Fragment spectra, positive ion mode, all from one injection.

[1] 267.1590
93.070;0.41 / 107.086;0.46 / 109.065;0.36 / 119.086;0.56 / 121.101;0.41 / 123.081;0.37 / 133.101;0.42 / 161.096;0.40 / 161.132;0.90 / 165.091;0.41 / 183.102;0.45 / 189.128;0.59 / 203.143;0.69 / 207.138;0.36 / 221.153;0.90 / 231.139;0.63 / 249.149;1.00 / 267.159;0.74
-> Ion formula C15H23O4+; adduct and structure open. Confidence 1.00. Retention 6.7 min.

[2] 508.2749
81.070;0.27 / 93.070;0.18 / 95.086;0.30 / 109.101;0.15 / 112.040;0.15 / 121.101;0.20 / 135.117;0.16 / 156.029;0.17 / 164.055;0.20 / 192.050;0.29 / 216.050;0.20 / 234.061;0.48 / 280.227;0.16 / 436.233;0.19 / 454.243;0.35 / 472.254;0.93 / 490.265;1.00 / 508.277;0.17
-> Ion formula C23H42NO11+; adduct and structure open. Confidence 0.93. Retention 6.1 min.

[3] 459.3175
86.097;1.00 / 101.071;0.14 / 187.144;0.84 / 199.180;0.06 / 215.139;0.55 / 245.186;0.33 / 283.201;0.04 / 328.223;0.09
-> C22H43N4O6+; most likely C22H42N4O6 as [M+H]+. No structure assigned. Confidence 1.00. Retention 6.5 min.

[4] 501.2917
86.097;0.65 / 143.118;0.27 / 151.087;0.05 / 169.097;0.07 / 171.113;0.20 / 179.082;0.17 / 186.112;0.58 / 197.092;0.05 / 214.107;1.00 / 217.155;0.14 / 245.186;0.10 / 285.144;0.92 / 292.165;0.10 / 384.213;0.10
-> C23H41N4O8+; most likely C23H40N4O8 as [M+H]+. No structure assigned. Class: Carboxylic acids and derivatives. This ion alone may not settle the call. Confidence 0.93. Retention 6.2 min.

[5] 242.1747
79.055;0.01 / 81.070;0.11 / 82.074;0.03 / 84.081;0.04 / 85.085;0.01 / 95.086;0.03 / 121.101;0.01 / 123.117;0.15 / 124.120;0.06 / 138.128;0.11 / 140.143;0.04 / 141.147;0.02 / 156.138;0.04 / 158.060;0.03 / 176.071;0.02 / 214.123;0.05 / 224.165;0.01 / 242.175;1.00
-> C13H24NO3+; most likely C13H23NO3 as [M+H]+. No structure assigned. Confidence 0.85. Retention 6.1 min.
Structure candidates for C13H23NO3 [M+H]+, most likely first: CC1(C)CC(OC(=O)C2CC2)CC(C)(C)N1O 10% | C=C(C)C(=O)OC1CC(C)(C)N(O)C(C)(C)C1 5% | other 85%

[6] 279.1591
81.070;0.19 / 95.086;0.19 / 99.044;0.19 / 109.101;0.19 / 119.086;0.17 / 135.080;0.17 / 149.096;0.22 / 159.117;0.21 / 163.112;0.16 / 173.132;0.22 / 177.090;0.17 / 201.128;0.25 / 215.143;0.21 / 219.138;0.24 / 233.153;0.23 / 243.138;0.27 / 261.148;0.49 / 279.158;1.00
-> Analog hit: artemisinin | CC1CCC2C(C)C(=O)OC3OC4(C)CCC1C32OO4 | [M+H-H2O]+ | delta +14.0157 | +CH2. That gives C16H23O4+. The link is tentative. Retention 6.5 min.

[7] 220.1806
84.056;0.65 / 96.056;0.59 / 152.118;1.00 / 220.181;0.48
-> C13H22N3+; most likely C13H21N3 as [M+H]+. No structure assigned. Confidence 0.98. Retention 6.2 min.

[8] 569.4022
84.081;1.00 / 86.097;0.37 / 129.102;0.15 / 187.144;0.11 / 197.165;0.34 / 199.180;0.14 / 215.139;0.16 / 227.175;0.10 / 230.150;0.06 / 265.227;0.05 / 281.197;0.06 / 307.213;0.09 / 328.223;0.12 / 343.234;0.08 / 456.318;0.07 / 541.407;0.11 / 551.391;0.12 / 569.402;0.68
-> C28H53N6O6+; most likely C28H52N6O6 as [M+H]+. No structure assigned. Confidence 0.99. Retention 6.4 min.

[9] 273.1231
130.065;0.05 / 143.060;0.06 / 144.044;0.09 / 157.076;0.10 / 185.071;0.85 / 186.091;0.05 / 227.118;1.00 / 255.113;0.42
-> C15H17N2O3+; most likely C15H16N2O3 as [M+H]+. No structure assigned. Confidence 0.98. Retention 6.1 min.

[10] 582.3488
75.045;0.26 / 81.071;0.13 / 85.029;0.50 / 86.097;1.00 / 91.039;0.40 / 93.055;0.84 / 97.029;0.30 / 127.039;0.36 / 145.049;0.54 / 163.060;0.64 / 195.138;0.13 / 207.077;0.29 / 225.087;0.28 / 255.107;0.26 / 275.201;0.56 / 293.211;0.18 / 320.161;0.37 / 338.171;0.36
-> Ion formula C27H52NO12+; adduct and structure open. Confidence 0.96. Retention 6.2 min.

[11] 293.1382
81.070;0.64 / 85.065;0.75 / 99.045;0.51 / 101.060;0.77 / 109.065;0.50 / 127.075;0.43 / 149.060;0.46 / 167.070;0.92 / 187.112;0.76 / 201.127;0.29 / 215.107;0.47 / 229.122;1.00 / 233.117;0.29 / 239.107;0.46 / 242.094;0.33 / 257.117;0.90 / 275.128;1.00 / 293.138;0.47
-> Ion formula C16H21O5+; adduct and structure open. Confidence 1.00. Retention 6.3 min.

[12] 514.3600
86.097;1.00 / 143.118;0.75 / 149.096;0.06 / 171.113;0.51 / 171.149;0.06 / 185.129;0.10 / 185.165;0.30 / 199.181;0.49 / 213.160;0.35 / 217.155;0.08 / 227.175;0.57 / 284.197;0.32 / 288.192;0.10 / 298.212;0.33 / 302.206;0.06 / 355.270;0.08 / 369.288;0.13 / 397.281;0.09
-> C25H48N5O6+; most likely C25H47N5O6 as [M+H]+. No structure assigned. Confidence 0.96. Retention 6.4 min.

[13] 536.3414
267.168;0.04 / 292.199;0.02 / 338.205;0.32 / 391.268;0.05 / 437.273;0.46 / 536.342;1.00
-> C25H47N5NaO6+; most likely C25H47N5O6 as [M+Na]+. No structure assigned. Confidence 0.99. Retention 6.3 min.

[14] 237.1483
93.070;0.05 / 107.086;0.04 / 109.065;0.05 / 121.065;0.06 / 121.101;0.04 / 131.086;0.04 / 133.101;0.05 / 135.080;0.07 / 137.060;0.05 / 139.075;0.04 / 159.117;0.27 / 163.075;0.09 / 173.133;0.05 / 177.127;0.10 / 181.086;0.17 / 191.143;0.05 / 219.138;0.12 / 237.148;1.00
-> C14H21O3+; most likely C14H20O3 as [M+H]+. No structure assigned. Confidence 0.90. Retention 6.6 min.

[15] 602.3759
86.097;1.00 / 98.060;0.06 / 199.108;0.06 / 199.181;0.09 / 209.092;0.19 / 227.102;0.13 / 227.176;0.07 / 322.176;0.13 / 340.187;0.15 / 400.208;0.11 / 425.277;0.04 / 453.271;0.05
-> C28H52N5O9+; most likely C28H51N5O9 as [M+H]+. No structure assigned. Class: Carboxylic acids and derivatives. Confidence 0.97. Retention 6.4 min.

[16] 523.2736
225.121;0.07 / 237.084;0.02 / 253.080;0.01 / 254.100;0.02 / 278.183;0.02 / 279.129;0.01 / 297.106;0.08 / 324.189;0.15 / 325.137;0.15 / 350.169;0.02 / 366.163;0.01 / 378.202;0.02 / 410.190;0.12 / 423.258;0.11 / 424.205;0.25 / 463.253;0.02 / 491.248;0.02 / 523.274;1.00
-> C23H40N4NaO8+; most likely C23H40N4O8 as [M+Na]+. No structure assigned. Class: Carboxylic acids and derivatives. Confidence 0.96. Retention 6.2 min.

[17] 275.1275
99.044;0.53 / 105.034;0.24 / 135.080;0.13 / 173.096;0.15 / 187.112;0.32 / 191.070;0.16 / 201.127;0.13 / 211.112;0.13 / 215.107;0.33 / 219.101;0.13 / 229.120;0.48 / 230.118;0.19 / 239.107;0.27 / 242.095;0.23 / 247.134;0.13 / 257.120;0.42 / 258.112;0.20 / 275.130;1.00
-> Ion formula C16H19O4+; adduct and structure open. Confidence 0.98. Retention 6.3 min.

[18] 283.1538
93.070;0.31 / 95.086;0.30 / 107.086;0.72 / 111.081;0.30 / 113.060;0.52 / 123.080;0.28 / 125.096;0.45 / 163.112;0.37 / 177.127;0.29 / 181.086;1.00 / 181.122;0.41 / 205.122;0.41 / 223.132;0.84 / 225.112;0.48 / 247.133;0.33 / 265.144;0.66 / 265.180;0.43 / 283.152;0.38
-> C15H23O5+; most likely C15H22O5 as [M+H]+. No structure assigned. Confidence 0.93. Retention 6.5 min.

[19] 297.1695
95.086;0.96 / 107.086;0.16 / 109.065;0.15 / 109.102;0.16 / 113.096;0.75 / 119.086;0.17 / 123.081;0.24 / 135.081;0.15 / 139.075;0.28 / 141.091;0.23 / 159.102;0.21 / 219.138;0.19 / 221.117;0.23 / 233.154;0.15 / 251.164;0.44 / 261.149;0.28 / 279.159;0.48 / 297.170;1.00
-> Ion formula C16H25O5+; adduct and structure open. Confidence 1.00. Retention 6.4 min.

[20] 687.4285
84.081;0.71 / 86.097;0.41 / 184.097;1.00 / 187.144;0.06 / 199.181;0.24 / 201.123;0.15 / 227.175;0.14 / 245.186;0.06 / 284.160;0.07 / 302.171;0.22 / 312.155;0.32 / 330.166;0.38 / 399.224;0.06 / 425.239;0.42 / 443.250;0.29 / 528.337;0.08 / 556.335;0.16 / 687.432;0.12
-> C32H59N6O10+; most likely C32H58N6O10 as [M+H]+. No structure assigned. Class: Carboxylic acids and derivatives. Confidence 0.97. Retention 6.4 min.

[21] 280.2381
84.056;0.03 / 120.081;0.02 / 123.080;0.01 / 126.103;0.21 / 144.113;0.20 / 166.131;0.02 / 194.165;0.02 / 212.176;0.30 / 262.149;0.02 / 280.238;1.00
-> Ion formula probably C16H30N3O+. Confidence 0.71. Retention 6.3 min.

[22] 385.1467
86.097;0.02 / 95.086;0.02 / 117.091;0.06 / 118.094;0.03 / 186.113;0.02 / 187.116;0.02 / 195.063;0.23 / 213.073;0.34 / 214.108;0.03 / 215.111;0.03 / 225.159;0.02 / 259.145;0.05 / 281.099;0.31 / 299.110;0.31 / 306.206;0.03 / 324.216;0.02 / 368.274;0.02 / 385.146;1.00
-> C16H26NaO9+; most likely C16H26O9 as [M+Na]+. No structure assigned. Confidence 0.98. Retention 6.2 min.
Structure candidates for C16H26O9 [M+Na]+, most likely first: CC(O)CC(=O)OC(C)CC(=O)OC(C)CC(=O)OC(C)CC(=O)O 46% | CCC(O)C(=O)OC(CC)C(=O)OC(CC)C(=O)OC(CC)C(=O)O 4% | other 50%

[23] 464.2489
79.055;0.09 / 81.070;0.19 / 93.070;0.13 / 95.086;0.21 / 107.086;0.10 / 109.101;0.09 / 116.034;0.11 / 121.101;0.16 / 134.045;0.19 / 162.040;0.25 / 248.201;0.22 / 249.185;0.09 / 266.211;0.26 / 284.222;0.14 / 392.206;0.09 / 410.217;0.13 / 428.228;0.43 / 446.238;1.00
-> Ion formula probably C21H38NO10+. Confidence 0.84. Retention 6.5 min.

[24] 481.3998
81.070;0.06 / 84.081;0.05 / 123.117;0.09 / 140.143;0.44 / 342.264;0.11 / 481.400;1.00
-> Ion formula C28H53N2O4+; adduct and structure open. Class: Fatty Acyls. Confidence 1.00. Retention 6.1 min.

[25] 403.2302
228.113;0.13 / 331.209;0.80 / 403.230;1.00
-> C18H36NaO8+; most likely C18H36O8 as [M+Na]+. No structure assigned. Class: Carboxylic acids and derivatives. Confidence 0.92. Retention 6.4 min.
Structure candidates for C18H36O8 [M+Na]+, most likely first: CCC(C)COCCOCCOCCOCCOCCOCCC(=O)O 27% | CCCCCOCCOCCOCCOCCOCCOCCC(=O)O 22% | CC(O)COC(C)COC(C)COC(C)COC(C)COCCC(=O)O 5% | other 46%

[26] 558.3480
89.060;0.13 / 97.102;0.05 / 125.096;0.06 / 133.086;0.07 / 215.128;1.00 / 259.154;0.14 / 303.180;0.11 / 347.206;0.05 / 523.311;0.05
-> C25H52NO12+; most likely C25H48O12 as [M+NH4]+. No structure assigned. Confidence 1.00. Retention 6.7 min.
Structure candidates for C25H48O12 [M+NH4]+, most likely first: O=C(O)CCCCCCCC(=O)OCCOCCOCCOCCOCCOCCOCCOCCO (in silico) 13% | O=C(CCCCCCCC(=O)OCCOCCOCCOCCO)OCCOCCOCCOCCO (in silico) 9% | other 78%

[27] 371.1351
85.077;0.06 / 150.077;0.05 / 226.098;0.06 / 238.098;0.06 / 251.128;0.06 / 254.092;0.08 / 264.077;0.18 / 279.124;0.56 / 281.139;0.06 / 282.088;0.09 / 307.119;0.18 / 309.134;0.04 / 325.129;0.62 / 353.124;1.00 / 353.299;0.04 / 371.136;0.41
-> Ion formula C18H19N4O5+; adduct and structure open. Confidence 0.91. Retention 6.4 min.

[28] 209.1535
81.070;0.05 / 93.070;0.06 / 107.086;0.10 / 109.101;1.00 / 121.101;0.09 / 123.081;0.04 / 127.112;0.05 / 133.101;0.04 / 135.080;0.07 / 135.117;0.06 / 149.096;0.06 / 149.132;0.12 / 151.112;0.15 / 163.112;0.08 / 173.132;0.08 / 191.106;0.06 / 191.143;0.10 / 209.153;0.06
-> Ion formula C13H21O2+; adduct and structure open. Confidence 1.00. Retention 6.6 min.

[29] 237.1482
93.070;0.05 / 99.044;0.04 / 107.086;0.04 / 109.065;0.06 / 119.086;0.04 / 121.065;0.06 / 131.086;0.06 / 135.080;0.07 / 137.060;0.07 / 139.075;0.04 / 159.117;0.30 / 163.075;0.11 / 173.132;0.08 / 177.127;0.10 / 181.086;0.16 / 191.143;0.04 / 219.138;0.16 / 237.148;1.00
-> C14H21O3+; most likely C14H20O3 as [M+H]+. No structure assigned. Confidence 0.90. Retention 6.1 min.

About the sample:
Source given for the study: environmental samples
Mass spectrometer: Q Exactive
Preparation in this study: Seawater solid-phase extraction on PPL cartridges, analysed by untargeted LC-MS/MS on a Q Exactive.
Extract: PPL solid-phase extraction
Material: coastal sea water DOM
Study: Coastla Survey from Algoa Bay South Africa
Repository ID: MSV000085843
